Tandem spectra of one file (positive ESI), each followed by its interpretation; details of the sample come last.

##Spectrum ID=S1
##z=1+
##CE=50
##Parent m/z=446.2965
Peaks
129.102: 999 = C6H13N2O+; 84.081: 714 = C5H10N+; 72.081: 229 = C4H10N+; 216.135: 163 = C9H18N3O3+; 70.065: 89 = C4H8N+
315.203: 87 = C14H27N4O4+; 256.165: 78 = C12H22N3O3+; 86.097: 71 = C5H12N+; 60.045: 62 = C2H6NO+; 297.191: 43 = C14H25N4O3+
111.092: 33; 139.086: 28; 183.150: 27; 231.171: 26
Annotation: C20H40N5O6+; most likely C20H39N5O6 as [M+H]+. No structure assigned. tR 592 s.

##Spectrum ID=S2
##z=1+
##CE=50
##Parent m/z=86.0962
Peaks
86.096: 999 = C5H12N+ (precursor); 44.049: 798 = C2H6N+ loss of C3H6; 69.070: 276 = C5H9+ loss of NH3; 41.038: 261 = C3H5+ loss of C2H7N; 43.054: 216 = C3H7+ loss of C2H5N
57.057: 62; 42.034: 38 = C2H4N+ loss of C3H8; 58.065: 34 = C3H8N+ loss of C2H4; 68.049: 22; 69.033: 22
Annotation: Ion formula C5H12N+; adduct and structure open. tR 593 s.

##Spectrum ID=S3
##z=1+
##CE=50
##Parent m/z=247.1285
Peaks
72.081: 999 = C4H10N+ valine immonium; 55.054: 169 = C4H7+; 148.060: 90 = C5H10NO4+ loss of C5H9NO; 84.044: 85 = C4H6NO+; 130.050: 51 = C5H8NO3+
70.065: 36; 102.055: 30 = C4H8NO2+
Annotation: Val-Glu, C10H18N2O5, [M+H]+, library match (level 2). SMILES CC(C)C(N)C(=O)NC(CCC(=O)O)C(=O)O. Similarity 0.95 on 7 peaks. tR 593 s.

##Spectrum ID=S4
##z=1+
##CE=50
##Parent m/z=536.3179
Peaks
70.065: 999 = C4H8N+; 211.156: 357 = C10H19N4O+; 136.075: 271 = C8H10NO+; 112.087: 228 = C5H10N3+; 536.320: 227 = C25H42N7O6+ (precursor)
437.253: 200 = C23H31N7O2+•; 72.081: 124 = C4H10N+; 157.109: 100 = C6H13N4O+; 169.133: 89 = C9H17N2O+; 519.290: 88
71.049: 79 = C4H7O+; 115.087: 68 = C5H11N2O+; 239.150: 57 = C11H19N4O2+; 259.945: 56
Annotation: C25H42N7O6+; most likely C25H41N7O6 as [M+H]+. No structure assigned. tR 593 s.

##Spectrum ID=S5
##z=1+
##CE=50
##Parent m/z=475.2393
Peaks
72.081: 999 = C4H10N+; 86.096: 702 = C5H12N+; 84.044: 329 = C4H6NO+; 263.087: 239 = C9H15N2O7+; 70.029: 207 = C3H4NO+
130.050: 200 = C5H8NO3+; 185.165: 186 = C10H21N2O+; 102.055: 172 = C4H8NO2+; 217.082: 145 = C8H13N2O5+; 148.060: 143 = C5H10NO4+
55.054: 95 = C4H7+; 215.103: 77 = C9H15N2O4+; 245.078: 73; 70.065: 64 = C4H8N+
Annotation: C20H35N4O9+; most likely C20H34N4O9 as [M+H]+. No structure assigned. Likely class: Polypeptides. tR 593 s.

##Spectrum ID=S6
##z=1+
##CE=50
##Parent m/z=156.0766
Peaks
110.071: 999 = C5H8N3+ histidine immonium; 83.060: 155 = C4H7N2+ loss of C2H3NO2; 93.045: 89 = C5H5N2+ loss of CH5NO2; 95.060: 77 = C5H7N2+ loss of CH3NO2; 156.076: 66 = C6H10N3O2+ (precursor)
82.052: 43
Annotation: Level 2: histidine | C6H9N3O2 | [M+H]+ | NC(Cc1cnc[nH]1)C(=O)O. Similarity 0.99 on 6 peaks. tR 593 s.

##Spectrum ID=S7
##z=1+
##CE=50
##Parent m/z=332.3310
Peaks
91.054: 999 = C7H7+; 58.065: 415 = C3H8N+; 332.331: 413 = C23H42N+ (precursor); 70.065: 366 = C4H8N+; 240.268: 239 = C16H34N+ loss of C7H8
84.081: 114 = C5H10N+; 72.081: 60 = C4H10N+; 158.060: 52; 158.117: 37; 129.102: 35
112.087: 34; 130.066: 34; 273.123: 28
Annotation: Ion formula C23H42N+; adduct and structure open. tR 593 s.

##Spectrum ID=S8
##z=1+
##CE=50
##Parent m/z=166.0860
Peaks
120.081: 999 = C8H10N+ loss of CH2O2; 103.054: 145 = C8H7+ loss of CH5NO2; 110.071: 51; 107.049: 32 = C7H7O+ loss of C2H5NO; 93.070: 32 = C7H9+ loss of C2H3NO2
79.054: 22 = C6H7+ loss of C3H5NO2
Annotation: Putatively Phenylalanine (C9H11NO2, [M+H]+): NC(Cc1ccccc1)C(=O)O. tR 594 s.

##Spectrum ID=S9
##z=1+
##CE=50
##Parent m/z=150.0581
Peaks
56.049: 999 = C3H6N+ loss of C2H6O2S; 61.010: 669 = C2H5S+ loss of C3H7NO2; 104.053: 385 = C4H10NS+ loss of CH2O2; 133.032: 216 = C5H9O2S+ loss of NH3; 87.026: 94 = C4H7S+ loss of CH5NO2
102.055: 94 = C4H8NO2+ loss of CH4S; 74.024: 77 = C2H4NO2+ loss of C3H8S; 74.060: 64 = C3H8NO+ loss of C2H4OS; 84.044: 42 = C4H6NO+ loss of CH6OS; 44.049: 24
Annotation: Methionine, C5H11NO2S, [M+H]+, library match (level 2). SMILES CSCCC(N)C(=O)O. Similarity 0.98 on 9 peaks. tR 594 s.

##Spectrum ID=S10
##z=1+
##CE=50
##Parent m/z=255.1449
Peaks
110.071: 999 = C5H8N3+; 83.060: 108 = C4H7N2+; 93.045: 78 = C5H5N2+; 209.139: 46 = C10H17N4O+ loss of CH2O2; 164.118: 34 = C9H14N3+ loss of C2H5NO3
156.077: 25 = C6H10N3O2+ loss of C5H9NO; 255.144: 25 = C11H19N4O3+ (precursor)
Annotation: Tentative: histidyl-dl-valine (C11H18N4O3, [M+H]+), CC(C)C(NC(=O)C(N)Cc1cnc[nH]1)C(=O)O, or a close isomer. tR 594 s.

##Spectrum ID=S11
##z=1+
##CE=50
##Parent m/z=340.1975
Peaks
110.071: 999 = C5H8N3+; 227.114: 172 = C9H15N4O3+; 86.096: 164 = C5H12N+; 166.061: 121 = C7H8N3O2+; 251.150: 65 = C12H19N4O2+ loss of C3H7NO2
209.103: 61 = C9H13N4O2+; 234.123: 59; 156.077: 59 = C6H10N3O2+; 83.060: 48 = C4H7N2+; 178.134: 46 = C10H16N3+
93.045: 39 = C5H5N2+; 95.060: 38 = C5H7N2+; 223.156: 36 = C11H19N4O+; 69.070: 29
Annotation: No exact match. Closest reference: Histidinyl-Isoleucine, CCC(C)C(NC(=O)C(N)Cc1c[nH]cn1)C(=O)O ([M+H]+ 269.1608), shifted by +71.0371 (+C3H5NO). (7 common, 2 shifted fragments) That gives C15H25N5O4 ([M+H]+). Reads as an alanine-size residue added. The scaffold is a hypothesis. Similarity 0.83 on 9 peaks. tR 595 s.

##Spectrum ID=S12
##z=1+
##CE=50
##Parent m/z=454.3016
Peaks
70.065: 999 = C4H8N+; 244.165: 250 = C11H22N3O3+; 86.096: 129 = C5H12N+; 84.081: 126 = C5H10N+; 147.112: 113 = C6H15N2O2+
183.149: 104 = C10H19N2O+; 341.220: 81; 129.102: 78 = C6H13N2O+; 98.060: 64 = C5H8NO+; 130.086: 52 = C6H12NO2+
226.156: 44 = C11H20N3O2+; 211.145: 31; 126.055: 21
Annotation: C22H40N5O5+; most likely C22H39N5O5 as [M+H]+. No structure assigned. tR 595 s.
Chance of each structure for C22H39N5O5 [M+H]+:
CCC(C)C(N)C(=O)N1CCCC1C(=O)N1CCCC1C(=O)NC(CCCCN)C(=O)O (in silico) (0.20)
none of these (0.80)

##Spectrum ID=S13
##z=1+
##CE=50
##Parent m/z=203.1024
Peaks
70.065: 999 = C4H8N+; 86.096: 434 = C5H12N+; 86.060: 392 = C4H8NO+; 112.076: 152 = C6H10NO+ loss of C2H5NO3; 132.102: 137 = C6H14NO2+ loss of C2HNO2
56.049: 86 = C3H6N+; 84.044: 85 = C4H6NO+; 74.060: 83 = C3H8NO+; 68.049: 78 = C4H6N+; 101.071: 67 = C4H9N2O+
45.952: 57
Annotation: Ion formula C8H15N2O4+; adduct and structure open. tR 595 s.

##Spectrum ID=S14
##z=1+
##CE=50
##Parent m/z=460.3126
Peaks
84.081: 999 = C5H10N+; 129.102: 994 = C6H13N2O+; 86.096: 429 = C5H12N+; 72.081: 291 = C4H10N+; 185.164: 95 = C10H21N2O+
130.086: 77 = C6H12NO2+; 69.070: 72 = C5H9+; 248.161: 66 = C10H22N3O4+; 147.113: 60 = C6H15N2O2+; 341.257: 60
70.065: 59 = C4H8N+; 74.060: 58 = C3H8NO+; 228.170: 40; 213.160: 38
Annotation: C21H42N5O6+; most likely C21H41N5O6 as [M+H]+. No structure assigned. tR 595 s.
Chance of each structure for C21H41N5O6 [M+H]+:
CC(C)CC(NC(=O)C(NC(=O)C(N)CCCCN)C(C)C)C(=O)NC(C(=O)O)C(C)O (in silico) (0.08)
CCC(C)C(NC(=O)C(NC(=O)C(N)CCCCN)C(C)C)C(=O)NC(C(=O)O)C(C)O (in silico) (0.03)
none of these (0.89)

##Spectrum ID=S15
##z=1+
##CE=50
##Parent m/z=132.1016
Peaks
86.096: 999 = C5H12N+ loss of CH2O2; 44.049: 115 = C2H6N+ loss of C4H8O2; 57.033: 86; 69.070: 64 = C5H9+ loss of CH5NO2; 86.060: 62
68.049: 40; 43.054: 32 = C3H7+ loss of C3H7NO2; 56.049: 29; 132.102: 26 = C6H14NO2+ (precursor); 58.029: 26
Annotation: [M+H]+ of C6H13NO2. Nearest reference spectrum Leucine, O=C(O)C(N)CC(C)C; the fit is partial, so an isomer is as likely. Ambiguous: Norleucine (CCCCC(N)C(=O)O) fits too. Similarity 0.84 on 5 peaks. tR 595 s.

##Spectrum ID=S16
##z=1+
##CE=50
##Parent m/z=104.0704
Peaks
56.049: 999 = C3H6N+ loss of CH4O2; 61.011: 290; 104.071: 134 = C4H10NO2+ (precursor); 57.033: 70 = C3H5O+ loss of CH5NO; 74.060: 58 = C3H8NO+ loss of CH2O
58.065: 55 = C3H8N+ loss of CH2O2; 87.044: 35
Annotation: Ion formula C4H10NO2+; adduct and structure open. tR 595 s.

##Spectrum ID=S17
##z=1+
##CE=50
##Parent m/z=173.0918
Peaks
70.065: 999 = C4H8N+; 116.070: 686 = C5H10NO2+ loss of C2H3NO; 56.049: 90 = C3H6N+; 128.107: 69; 72.081: 65 = C4H10N+
110.096: 48; 84.044: 43 = C4H6NO+ loss of C3H7NO2; 101.071: 42 = C4H9N2O+ loss of C3H4O2; 173.092: 38 = C7H13N2O3+ (precursor); 55.054: 30
127.087: 28; 58.065: 28; 74.060: 26
Annotation: Glycyl-L-proline, NCC(=O)N1CCCC1C(=O)O or a close isomer (C7H12N2O3, [M+H]+). tR 595 s.
Chance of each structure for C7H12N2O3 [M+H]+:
Glycyl-L-proline, NCC(=O)N1CCCC1C(=O)O (0.94)
none of these (0.06)

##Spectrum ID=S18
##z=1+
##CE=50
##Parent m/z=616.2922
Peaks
86.060: 999 = C4H8NO+; 86.096: 852 = C5H12N+; 171.077: 663 = C7H11N2O3+; 143.081: 618 = C6H11N2O2+; 373.207: 225
145.061: 163 = C5H9N2O3+; 284.160: 140 = C13H22N3O4+; 173.056: 138; 143.118: 128 = C7H15N2O+; 68.049: 117 = C4H6N+
70.065: 111 = C4H8N+; 72.081: 95 = C4H10N+; 420.016: 92; 96.097: 90
Annotation: C25H42N7O11+; most likely C25H41N7O11 as [M+H]+. No structure assigned. tR 596 s.

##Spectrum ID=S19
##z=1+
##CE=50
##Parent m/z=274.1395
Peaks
70.065: 999 = C4H8N+; 72.081: 554 = C4H10N+; 84.081: 406 = C5H10N+; 175.119: 366; 74.060: 170 = C3H8NO+
60.055: 127; 110.097: 107 = C7H12N+; 173.128: 105 = C8H17N2O2+; 58.065: 98 = C3H8N+; 116.071: 93 = C5H10NO2+
56.050: 92 = C3H6N+; 158.093: 92 = C6H12N3O2+; 55.054: 85 = C4H7+; 130.086: 84 = C6H12NO2+
Annotation: C11H20N3O5+; most likely C11H19N3O5 as [M+H]+. No structure assigned. tR 596 s.

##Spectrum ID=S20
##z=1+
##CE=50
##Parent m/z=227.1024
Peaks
70.065: 999 = C4H8N+; 84.044: 791 = C4H6NO+; 116.070: 663 = C5H10NO2+; 86.096: 118; 58.065: 115
181.134: 98; 72.081: 93; 181.097: 79 = C9H13N2O2+ loss of CH2O2; 68.049: 76; 153.139: 74
84.081: 71 = C5H10N+; 110.071: 56; 69.070: 51; 114.055: 47
Annotation: C10H14N2O4, [M+H]+: PyroGlu-Pro or an isomer (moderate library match). O=C1CCC(C(=O)N2CCCC2C(=O)O)N1. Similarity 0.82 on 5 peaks. tR 596 s.

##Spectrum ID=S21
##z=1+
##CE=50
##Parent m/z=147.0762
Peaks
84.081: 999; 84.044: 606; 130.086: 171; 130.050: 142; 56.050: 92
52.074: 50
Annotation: No confident match or formula. tR 596 s.

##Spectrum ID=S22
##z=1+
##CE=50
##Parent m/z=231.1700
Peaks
72.081: 999 = C4H10N+; 86.096: 802 = C5H12N+; 55.054: 134 = C4H7+; 69.070: 81 = C5H9+; 70.065: 22
Annotation: C11H23N2O3+; most likely C11H22N2O3 as [M+H]+. No structure assigned. Likely class: Carboxylic acids and derivatives. tR 596 s.

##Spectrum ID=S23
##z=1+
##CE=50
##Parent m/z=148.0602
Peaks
84.044: 999 = C4H6NO+ loss of CH2O2 + H2O; 102.055: 141 = C4H8NO2+ loss of CH2O2; 56.049: 110 = C3H6N+ loss of C2H4O4; 130.049: 78 = C5H8NO3+ loss of H2O; 44.049: 26
41.038: 26; 101.040: 26; 57.033: 25; 85.028: 21 = C4H5O2+ loss of CH5NO2
Annotation: Putatively glutamic acid (C5H9NO4, [M+H]+): NC(CCC(=O)O)C(=O)O. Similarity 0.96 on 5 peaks. tR 597 s.

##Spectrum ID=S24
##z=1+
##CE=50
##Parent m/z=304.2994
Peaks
91.054: 999 = C7H7+; 58.065: 336 = C3H8N+; 304.300: 315 = C21H38N+ (precursor); 212.237: 149 = C14H30N+ loss of C7H8; 70.065: 95 = C4H8N+
60.044: 60; 175.120: 46; 72.081: 45 = C4H10N+; 84.081: 37; 190.230: 31
51.057: 31; 284.697: 30
Annotation: Ion formula C21H38N+; adduct and structure open. tR 597 s.

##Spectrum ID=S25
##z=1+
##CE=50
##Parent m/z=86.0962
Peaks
86.096: 999 = C5H12N+ (precursor); 44.049: 826 = C2H6N+ loss of C3H6; 69.070: 261 = C5H9+ loss of NH3; 43.054: 225 = C3H7+ loss of C2H5N; 41.038: 202 = C3H5+ loss of C2H7N
57.057: 76; 42.034: 53 = C2H4N+ loss of C3H8; 58.065: 25; 69.033: 23
Annotation: Ion formula C5H12N+; adduct and structure open. tR 597 s.

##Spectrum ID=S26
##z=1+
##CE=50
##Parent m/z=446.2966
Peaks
129.102: 999 = C6H13N2O+; 84.081: 744 = C5H10N+; 72.081: 262 = C4H10N+; 216.133: 151 = C9H18N3O3+; 256.166: 86 = C12H22N3O3+
70.065: 76 = C4H8N+; 315.203: 75 = C14H27N4O4+; 297.191: 68 = C14H25N4O3+; 86.096: 59 = C5H12N+; 60.044: 57 = C2H6NO+
198.125: 47; 105.995: 33; 139.087: 31
Annotation: C20H40N5O6+; most likely C20H39N5O6 as [M+H]+. No structure assigned. tR 598 s.

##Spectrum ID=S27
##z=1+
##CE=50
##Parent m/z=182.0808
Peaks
136.075: 999 = C8H10NO+ loss of CH2O2; 123.044: 588 = C7H7O2+ loss of C2H5NO; 119.049: 547 = C8H7O+ loss of CH5NO2; 91.054: 510 = C7H7+ loss of C2H5NO3; 109.076: 429
95.049: 261 = C6H7O+ loss of C3H5NO2; 95.060: 193; 165.056: 187; 147.044: 174 = C9H7O2+ loss of H2O + NH3; 52.031: 144
56.992: 143
Annotation: Tyrosine, C9H11NO3, [M+H]+, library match (level 2). SMILES NC(Cc1ccc(O)cc1)C(=O)O. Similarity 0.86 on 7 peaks. tR 598 s.

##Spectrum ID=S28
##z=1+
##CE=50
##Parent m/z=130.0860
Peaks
84.081: 999 = C5H10N+ loss of CH2O2; 84.044: 945 = C4H6NO+ loss of C2H6O; 130.086: 224 = C6H12NO2+ (precursor); 56.049: 131 = C3H6N+ loss of C3H6O2; 41.038: 35
113.856: 26; 109.034: 24
Annotation: Ion formula C6H12NO2+; adduct and structure open. tR 598 s.

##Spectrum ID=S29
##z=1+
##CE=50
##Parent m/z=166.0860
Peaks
120.081: 999 = C8H10N+ loss of CH2O2; 103.054: 134 = C8H7+ loss of CH5NO2; 110.071: 104; 93.069: 29; 79.054: 26
95.060: 26; 131.049: 25; 83.060: 24; 107.049: 21
Annotation: C9H12NO2+; most likely C9H11NO2 as [M+H]+. No structure assigned. Likely class: Carboxylic acids and derivatives. tR 598 s.
Chance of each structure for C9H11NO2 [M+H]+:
Phenylalanine, NC(Cc1ccccc1)C(=O)O (0.37)
none of these (0.63)

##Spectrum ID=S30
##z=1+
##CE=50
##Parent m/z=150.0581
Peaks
56.049: 999 = C3H6N+ loss of C2H6O2S; 61.011: 658 = C2H5S+ loss of C3H7NO2; 104.053: 347 = C4H10NS+ loss of CH2O2; 133.032: 219 = C5H9O2S+ loss of NH3; 102.055: 129 = C4H8NO2+ loss of CH4S
87.026: 110 = C4H7S+ loss of CH5NO2; 74.024: 79 = C2H4NO2+ loss of C3H8S; 84.045: 66 = C4H6NO+ loss of CH6OS; 74.060: 42 = C3H8NO+ loss of C2H4OS
Annotation: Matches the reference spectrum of Methionine. Formula C5H11NO2S, ion [M+H]+, structure CSCCC(N)C(=O)O. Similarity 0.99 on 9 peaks. tR 598 s.

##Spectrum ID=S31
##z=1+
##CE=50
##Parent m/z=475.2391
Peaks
72.081: 999 = C4H10N+; 86.096: 795 = C5H12N+; 84.044: 276 = C4H6NO+; 263.087: 250 = C9H15N2O7+; 130.050: 247 = C5H8NO3+
70.029: 219 = C3H4NO+; 185.165: 191 = C10H21N2O+; 148.060: 152 = C5H10NO4+; 102.055: 128 = C4H8NO2+; 55.054: 79 = C4H7+
217.082: 74 = C8H13N2O5+; 201.123: 60 = C9H17N2O3+; 245.076: 59 = C9H13N2O6+; 74.023: 41 = C2H4NO2+
Annotation: C20H35N4O9+; most likely C20H34N4O9 as [M+H]+. No structure assigned. tR 598 s.

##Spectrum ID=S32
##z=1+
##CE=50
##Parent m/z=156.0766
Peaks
110.071: 999 = C5H8N3+ histidine immonium; 83.060: 153 = C4H7N2+ loss of C2H3NO2; 93.045: 97 = C5H5N2+ loss of CH5NO2; 156.077: 85 = C6H10N3O2+ (precursor); 95.060: 78 = C5H7N2+ loss of CH3NO2
82.052: 44
Annotation: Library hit: histidine; C6H9N3O2; [M+H]+; NC(Cc1cnc[nH]1)C(=O)O. tR 598 s.

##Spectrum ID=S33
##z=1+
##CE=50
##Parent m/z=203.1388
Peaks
86.096: 999 = C5H12N+; 70.065: 469 = C4H8N+; 74.060: 350 = C3H8NO+; 112.076: 317 = C6H10NO+ loss of C3H9NO2; 56.049: 277 = C3H6N+
84.044: 238 = C4H6NO+; 140.071: 186 = C7H10NO2+ loss of C2H9NO; 58.065: 170 = C3H8N+; 68.050: 153 = C4H6N+; 80.037: 148 = C4H4N2+•
46.966: 135
Annotation: Ion formula C9H19N2O3+; adduct and structure open. tR 599 s.

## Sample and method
Species: Escherichia coli
Instrument: Thermo Orbitrap Exploris 240
Time: 4 h
Dose: 4x MIC
Material: culture supernatant
Strain: clinical isolate
Project: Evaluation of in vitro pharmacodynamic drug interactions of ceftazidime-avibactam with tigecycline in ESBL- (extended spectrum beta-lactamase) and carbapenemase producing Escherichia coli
